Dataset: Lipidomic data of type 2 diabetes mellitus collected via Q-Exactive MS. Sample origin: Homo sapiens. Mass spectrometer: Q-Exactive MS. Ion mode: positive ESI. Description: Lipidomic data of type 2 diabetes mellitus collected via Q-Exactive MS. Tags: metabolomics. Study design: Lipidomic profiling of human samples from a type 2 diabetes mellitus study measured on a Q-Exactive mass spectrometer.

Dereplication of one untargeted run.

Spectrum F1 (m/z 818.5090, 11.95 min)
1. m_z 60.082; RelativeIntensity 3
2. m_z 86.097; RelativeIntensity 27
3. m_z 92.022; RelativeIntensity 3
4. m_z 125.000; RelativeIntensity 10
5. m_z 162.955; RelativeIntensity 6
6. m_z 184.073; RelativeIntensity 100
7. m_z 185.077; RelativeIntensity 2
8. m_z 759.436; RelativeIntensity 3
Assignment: Unknown.

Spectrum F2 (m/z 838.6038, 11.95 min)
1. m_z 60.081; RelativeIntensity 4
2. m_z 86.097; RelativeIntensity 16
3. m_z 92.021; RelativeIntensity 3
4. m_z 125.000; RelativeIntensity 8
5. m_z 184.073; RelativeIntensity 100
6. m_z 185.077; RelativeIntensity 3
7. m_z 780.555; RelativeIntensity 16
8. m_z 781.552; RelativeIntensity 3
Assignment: Unknown.

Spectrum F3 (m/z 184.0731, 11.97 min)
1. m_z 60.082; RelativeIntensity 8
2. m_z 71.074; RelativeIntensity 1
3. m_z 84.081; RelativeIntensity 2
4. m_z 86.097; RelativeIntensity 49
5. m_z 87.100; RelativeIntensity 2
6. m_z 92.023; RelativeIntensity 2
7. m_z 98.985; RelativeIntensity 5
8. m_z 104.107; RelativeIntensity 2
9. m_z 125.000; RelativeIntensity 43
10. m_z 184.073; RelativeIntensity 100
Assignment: Composition C5H15NO4P+; not identified further. Possibly formed in the source.
Fragment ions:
- 60.082: C3H10N+ (loss of C2H5O4P)
- 84.081: C5H10N+ (loss of H5O4P)
- 86.097: C5H12N+ (loss of H3PO4)
- 98.985: H4O4P+ (loss of C5H11N)
- 125.000: C2H6O4P+ (loss of C3H9N)
- 184.073: C5H15NO4P+ precursor

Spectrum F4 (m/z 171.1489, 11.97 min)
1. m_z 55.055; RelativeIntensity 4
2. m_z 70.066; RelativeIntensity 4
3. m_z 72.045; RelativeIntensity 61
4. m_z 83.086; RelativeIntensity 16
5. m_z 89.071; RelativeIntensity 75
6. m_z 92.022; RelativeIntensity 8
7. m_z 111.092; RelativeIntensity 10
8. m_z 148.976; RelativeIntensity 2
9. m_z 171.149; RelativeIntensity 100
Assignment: C9H19N2O+; most likely C9H18N2O as [M+H]+. No structure assigned.
Structure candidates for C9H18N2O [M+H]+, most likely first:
- 3-Cyclohexyl-1,1-dimethylurea, CN(C)C(=O)NC1CCCCC1: 28%
- not listed: 72%
Fragment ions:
- 55.055: C4H7+ (loss of C5H12N2O)
- 70.066: C4H8N+ (loss of C5H11NO)
- 72.045: C3H6NO+ (loss of C6H13N)
- 83.086: C6H11+ (loss of C3H8N2O)
- 89.071: C3H9N2O+ (loss of C6H10)
- 111.092: C6H11N2+ (loss of C3H8O)
- 171.149: C9H19N2O+ precursor

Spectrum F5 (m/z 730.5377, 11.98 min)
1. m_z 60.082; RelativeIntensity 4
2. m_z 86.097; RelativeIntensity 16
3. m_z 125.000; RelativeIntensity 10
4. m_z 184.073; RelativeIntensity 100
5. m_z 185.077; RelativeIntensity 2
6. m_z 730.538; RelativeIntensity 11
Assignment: Lipid: PC 32:2 (C40H76NO8P, [M+H]+). Only the total of carbons and double bonds is known.
Fragment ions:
- 86.097: C5H12N+
- 125.000: C2H6O4P+
- 184.073: C5H15NO4P+
- 730.538: C40H77NO8P+ precursor

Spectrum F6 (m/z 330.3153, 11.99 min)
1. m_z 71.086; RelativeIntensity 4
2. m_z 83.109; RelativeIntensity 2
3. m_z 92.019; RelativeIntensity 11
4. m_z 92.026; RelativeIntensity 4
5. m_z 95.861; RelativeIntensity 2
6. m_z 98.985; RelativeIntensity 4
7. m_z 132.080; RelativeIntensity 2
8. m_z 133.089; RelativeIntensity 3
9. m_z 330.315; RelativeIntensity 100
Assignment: No annotation.

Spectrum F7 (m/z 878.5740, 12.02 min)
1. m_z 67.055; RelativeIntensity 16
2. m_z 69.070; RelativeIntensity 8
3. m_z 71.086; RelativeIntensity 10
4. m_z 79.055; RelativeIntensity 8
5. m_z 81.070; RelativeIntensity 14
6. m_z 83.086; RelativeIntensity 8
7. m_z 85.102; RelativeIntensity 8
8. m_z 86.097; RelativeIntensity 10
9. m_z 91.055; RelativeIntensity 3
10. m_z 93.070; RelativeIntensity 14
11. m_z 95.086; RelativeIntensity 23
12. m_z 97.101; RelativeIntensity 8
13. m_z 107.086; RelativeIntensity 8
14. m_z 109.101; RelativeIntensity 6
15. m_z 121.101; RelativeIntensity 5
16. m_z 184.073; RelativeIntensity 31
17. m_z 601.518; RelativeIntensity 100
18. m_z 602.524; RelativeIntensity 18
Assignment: Fragments are those of a phosphatidylinositol. Mass fits PI 36:3, C45H81O13P, as [M+NH4]+.
Fragment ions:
- 67.055: C5H7+
- 69.070: C5H9+
- 71.086: C5H11+
- 79.055: C6H7+
- 81.070: C6H9+
- 83.086: C6H11+
- 85.102: C6H13+
- 93.070: C7H9+
- 95.086: C7H11+
- 97.101: C7H13+
- 107.086: C8H11+
- 109.101: C8H13+
- 121.101: C9H13+

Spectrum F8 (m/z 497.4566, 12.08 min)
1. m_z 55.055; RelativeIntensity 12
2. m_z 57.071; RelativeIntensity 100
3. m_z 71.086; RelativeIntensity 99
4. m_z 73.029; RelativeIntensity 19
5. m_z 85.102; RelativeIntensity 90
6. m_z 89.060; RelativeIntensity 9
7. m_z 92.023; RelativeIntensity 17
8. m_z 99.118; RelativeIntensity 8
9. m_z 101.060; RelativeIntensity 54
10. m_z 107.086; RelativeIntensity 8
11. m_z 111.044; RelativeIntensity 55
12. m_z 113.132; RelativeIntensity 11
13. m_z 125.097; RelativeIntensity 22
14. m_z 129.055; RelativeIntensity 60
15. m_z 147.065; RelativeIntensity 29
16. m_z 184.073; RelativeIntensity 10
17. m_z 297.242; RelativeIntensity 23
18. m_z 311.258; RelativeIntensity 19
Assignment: Composition C31H61O4+; not identified further. Likely class: Fatty Acyls.
Fragment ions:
- 55.055: C4H7+
- 57.071: C4H9+
- 71.086: C5H11+
- 73.029: C3H5O2+
- 85.102: C6H13+
- 99.118: C7H15+
- 101.060: C5H9O2+
- 107.086: C8H11+
- 111.044: C6H7O2+
- 113.132: C8H17+
- 125.097: C8H13O+
- 129.055: C6H9O3+
- 147.065: C6H11O4+

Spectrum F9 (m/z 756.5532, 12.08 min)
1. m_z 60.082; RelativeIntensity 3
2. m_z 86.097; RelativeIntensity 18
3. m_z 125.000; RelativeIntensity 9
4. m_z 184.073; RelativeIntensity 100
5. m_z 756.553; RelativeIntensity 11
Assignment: Fragments are those of a phosphatidylcholine. Mass fits PC 34:3, C42H78NO8P, as [M+H]+. Only the total of carbons and double bonds is known.
Fragment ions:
- 86.097: C5H12N+
- 125.000: C2H6O4P+
- 184.073: C5H15NO4P+
- 756.553: C42H79NO8P+ precursor

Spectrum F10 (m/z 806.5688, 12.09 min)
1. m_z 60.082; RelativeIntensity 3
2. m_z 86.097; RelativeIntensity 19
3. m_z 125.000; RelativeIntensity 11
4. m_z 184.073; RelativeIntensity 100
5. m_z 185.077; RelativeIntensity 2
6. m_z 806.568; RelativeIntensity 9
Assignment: Level 3: PC 38:6 | C46H80NO8P | [M+H]+.
Fragment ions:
- 86.097: C5H12N+
- 125.000: C2H6O4P+
- 184.073: C5H15NO4P+
- 806.568: C46H81NO8P+ precursor

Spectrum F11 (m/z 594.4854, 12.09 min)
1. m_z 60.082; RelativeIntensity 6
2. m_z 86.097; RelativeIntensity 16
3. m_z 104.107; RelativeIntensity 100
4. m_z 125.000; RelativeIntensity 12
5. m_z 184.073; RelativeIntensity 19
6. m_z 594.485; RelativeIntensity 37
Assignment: Composition C32H69NO6P+; not identified further. Likely class: Glycerophospholipids.
Fragment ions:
- 60.082: C3H10N+
- 86.097: C5H12N+
- 104.107: C5H14NO+
- 125.000: C2H6O4P+
- 184.073: C5H15NO4P+
- 594.485: C32H69NO6P+ precursor

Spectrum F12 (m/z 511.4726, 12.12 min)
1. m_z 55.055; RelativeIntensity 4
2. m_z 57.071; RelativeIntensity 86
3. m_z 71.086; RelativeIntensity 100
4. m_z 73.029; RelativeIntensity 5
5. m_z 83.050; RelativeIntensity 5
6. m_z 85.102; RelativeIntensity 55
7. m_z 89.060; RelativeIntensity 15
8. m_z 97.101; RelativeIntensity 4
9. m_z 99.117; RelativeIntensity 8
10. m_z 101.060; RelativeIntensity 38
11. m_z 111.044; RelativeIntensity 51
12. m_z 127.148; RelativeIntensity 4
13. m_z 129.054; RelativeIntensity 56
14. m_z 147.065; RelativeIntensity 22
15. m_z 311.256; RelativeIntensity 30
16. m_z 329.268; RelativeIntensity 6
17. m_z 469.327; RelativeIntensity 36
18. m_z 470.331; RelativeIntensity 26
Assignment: Composition C32H63O4+; not identified further. Likely class: Fatty Acyls.
Fragment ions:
- 55.055: C4H7+
- 57.071: C4H9+
- 71.086: C5H11+
- 73.029: C3H5O2+
- 83.050: C5H7O+
- 85.102: C6H13+
- 99.117: C7H15+
- 101.060: C5H9O2+
- 111.044: C6H7O2+
- 129.054: C6H9O3+
- 147.065: C6H11O4+
